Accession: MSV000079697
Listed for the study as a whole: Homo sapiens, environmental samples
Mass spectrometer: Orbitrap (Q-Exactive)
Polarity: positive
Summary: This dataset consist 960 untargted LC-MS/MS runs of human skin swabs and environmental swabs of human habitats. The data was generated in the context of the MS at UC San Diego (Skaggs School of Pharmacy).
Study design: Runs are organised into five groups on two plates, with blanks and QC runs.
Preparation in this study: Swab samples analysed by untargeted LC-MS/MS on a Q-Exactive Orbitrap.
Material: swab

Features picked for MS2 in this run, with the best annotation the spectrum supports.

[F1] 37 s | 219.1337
strong (>30%): 86.0969 [C5H12N+ (loss of C4H7NO4)] 132.1019 [C6H14NO2+ (loss of C3H5NO2)] 173.1284 [C8H17N2O2+ (loss of CH2O2)]
medium (5-30%): 87.0558 [C3H7N2O+ (loss of C6H12O3)] 90.0554 95.0608 133.1055 174.1321 175.0865 176.1181 201.1234 [C9H17N2O3+ (loss of H2O)] 202.1073 219.1337 [C9H19N2O4+ (precursor)]
weak (<5%): 82.0657 87.1002 94.0656 128.1072 184.0968
ID: Level 3: C9H18N2O4 | [M+H]+ | Serylleucine or isomer | CC(C)CC(NC(=O)C(N)CO)C(=O)O. Class: Carboxylic acids and derivatives.

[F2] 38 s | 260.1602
strong (>30%): 84.0449 [C4H6NO+ (loss of C7H16N2O3)] 84.0813 [C5H10N+ (loss of C6H12N2O4)] 86.0969 [C5H12N+ (loss of C6H10N2O4)] 132.1019 [C6H14NO2+ (loss of C5H8N2O2)] 197.1283 [C10H17N2O2+ (loss of CH5NO2)] 242.1496 [C11H20N3O3+ (loss of H2O)] 243.1329
medium (5-30%): 83.0609 [C4H7N2+ (loss of C7H15NO4)] 101.0712 [C4H9N2O+ (loss of C7H13NO3)] 126.0914 [C7H12NO+ (loss of C4H10N2O3)] 129.0675 129.1022 [C6H13N2O+ (loss of C5H9NO3)] 143.1177 [C7H15N2O+ (loss of C4H7NO3)] 196.1443 [C10H18N3O+ (loss of CH2O2 + H2O)] 198.1317 225.1237 [C11H17N2O3+ (loss of H2O + NH3)] 243.1540 244.1409
ID: Likely formula C11H21N3O4 ([M+H]+, ion C11H22N3O4+). Likely class: Carboxylic acids and derivatives.
Candidates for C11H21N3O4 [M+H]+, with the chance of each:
  Gln-Ile, CCC(C)C(NC(=O)C(N)CCC(N)=O)C(=O)O (0.10)
  Gln-Leu, CC(C)CC(NC(=O)C(N)CCC(N)=O)C(=O)O (0.06)
  none of these (0.84)

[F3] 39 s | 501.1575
strong (>30%): 501.1577 [C20H30NaO13+ (precursor)]
medium (5-30%): 317.0840 [C11H18NaO9+ (loss of C9H12O4)]
weak (<5%): 137.0607 [C8H9O2+] 188.1301 206.0570 207.0654 [C11H11O4+] 228.1238 229.0702 [C10H13O6+] 230.0499 239.0469 260.0623 278.0716 296.0394 297.1367 318.0912 319.0118 369.1201 386.1299
ID: Likely formula C20H30O13 ([M+Na]+, ion C20H30NaO13+).

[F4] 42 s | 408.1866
strong (>30%): 167.0702 [C9H11O3+]
medium (5-30%): 136.0774 168.0736 211.0966 [C11H15O4+ (loss of C6H15NO6)] 228.1205 229.1078 [C11H17O5+ (loss of C6H13NO5)]
weak (<5%): 85.0296 86.0976 129.1037 158.9775 181.0874 193.0892 205.0702 212.1027 228.1002 239.0458 255.0181 287.0276
ID: Likely formula C17H26O10 ([M+NH4]+, ion C17H30NO10+).
Candidates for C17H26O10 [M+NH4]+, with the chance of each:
  COc1cc(CC(O)CO)cc(OC)c1OC1OC(CO)C(O)C(O)C1O (0.13)
  Todatriol glucoside, COc1cc(CC(O)COC2OC(CO)C(O)C(O)C2O)cc(O)c1OC (0.09)
  none of these (0.78)

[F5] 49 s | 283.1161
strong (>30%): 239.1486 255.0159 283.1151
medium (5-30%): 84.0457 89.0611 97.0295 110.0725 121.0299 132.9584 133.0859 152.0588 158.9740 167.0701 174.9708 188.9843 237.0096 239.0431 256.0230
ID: Unassigned.

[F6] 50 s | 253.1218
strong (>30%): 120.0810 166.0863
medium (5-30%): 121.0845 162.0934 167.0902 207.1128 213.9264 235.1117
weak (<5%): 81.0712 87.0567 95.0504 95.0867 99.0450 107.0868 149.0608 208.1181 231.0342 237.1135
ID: Unassigned.

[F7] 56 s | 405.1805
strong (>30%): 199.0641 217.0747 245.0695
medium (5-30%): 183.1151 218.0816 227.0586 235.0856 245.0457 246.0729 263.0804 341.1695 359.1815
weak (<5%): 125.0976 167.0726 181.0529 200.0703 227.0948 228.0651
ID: Unknown.

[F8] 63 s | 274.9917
strong (>30%): 148.9906 [C5H4NNaOS+•] 164.9855 [C5H4NNaO2S+•]
medium (5-30%): 115.0870 132.9960 143.0838 149.9953 274.9918 [C10H8N2NaO2S2+ (precursor)]
weak (<5%): 86.0977 114.0925 132.1035 143.1191 150.9877 165.9903 182.0729 189.0223 223.0990 239.0470 241.1096
ID: Ion formula C10H8N2NaO2S2+; adduct and structure open. Likely class: Pyridines and derivatives.

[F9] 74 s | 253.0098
strong (>30%): 96.0448 [C5H6NO+ from *c1cccc[n+]1[O-]] 126.0009 [C5H4NOS+ from *Sc1cccc[n+]1[O-]] 141.9957 [C5H4NO2S+ (loss of C5H5NS)] 253.0098 [C10H9N2O2S2+ (precursor)]
medium (5-30%): 78.0345 [C5H4N+ (loss of C5H5NO2S2)] 97.0481 98.0063 [C4H4NS+ (loss of C6H5NO2S)] 111.0140 127.0096
weak (<5%): 109.0652 114.0917 120.0809 127.9967 142.9858 142.9998 143.9917 144.0110 [C5H6NO2S+ (loss of C5H3NS)] 205.0425
ID: Best structure, with high confidence: Dipyrithione, [O-][n+]1ccccc1SSc1cccc[n+]1[O-] (C10H8N2O2S2, [M+H]+). Likely class: Pyridines and derivatives.
Candidates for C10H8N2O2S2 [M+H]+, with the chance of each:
  Dipyrithione, [O-][n+]1ccccc1SSc1cccc[n+]1[O-] (0.91)
  none of these (0.09)

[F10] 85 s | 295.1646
strong (>30%): 86.0969 [C5H12N+] 136.0756 [C8H10NO+ (loss of C7H13NO3)]
medium (5-30%): 87.1011 120.0823 140.1453 165.0567 182.0814 [C9H12NO3+ (loss of C6H11NO)] 295.1669 [C15H23N2O4+ (precursor)]
weak (<5%): 84.0457 84.0818 121.0662 129.1039 137.0804 166.0882 179.0701 183.1877 255.0572 279.1235
ID: H-Leu-Tyr-OH, CC(C)CC(N)C(=O)NC(Cc1ccc(O)cc1)C(=O)O or a close isomer (C15H22N2O4, [M+H]+). Likely class: Carboxylic acids and derivatives.
Candidates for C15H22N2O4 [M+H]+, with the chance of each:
  H-Leu-Tyr-OH, CC(C)CC(N)C(=O)NC(Cc1ccc(O)cc1)C(=O)O (0.45)
  Ile-Tyr, CCC(C)C(N)C(=O)NC(Cc1ccc(O)cc1)C(=O)O (0.07)
  none of these (0.48)

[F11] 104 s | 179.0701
strong (>30%): 119.0493 [C8H7O+ (loss of C2H4O2)] 147.0439 [C9H7O2+ (loss of CH4O)]
medium (5-30%): 84.0822 91.0547 [C7H7+ (loss of C3H4O3)] 93.0702 [C7H9+ (loss of C3H2O3)] 95.0506 105.0713 120.0527 121.0648 [C8H9O+ (loss of C2H2O2)] 123.0807 133.1028 135.0805 137.0605 [C8H9O2+ (loss of C2H2O)] 137.0978 148.0473 160.0757 163.0753 179.0704 [C10H11O3+ (precursor)]
ID: Ion formula C10H11O3+; adduct and structure open.

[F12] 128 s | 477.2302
strong (>30%): 477.2303 [C20H38NaO11+ (precursor)]
medium (5-30%): 85.0290 [C4H5O2+] 107.0495 [C7H7O+] 149.0961 [C10H13O+]
weak (<5%): 86.0978 97.0289 [C5H5O2+] 115.0406 127.0391 [C6H7O3+] 131.0509 133.0498 [C5H9O4+] 145.0514 149.0616 151.0390 [C8H7O3+] 173.0600 [C11H9O2+] 215.1073 [C14H15O2+] 216.1238 233.0840 233.1208
ID: Ion formula C20H38NaO11+; adduct and structure open. Another ion of the same compound would help confirm this.
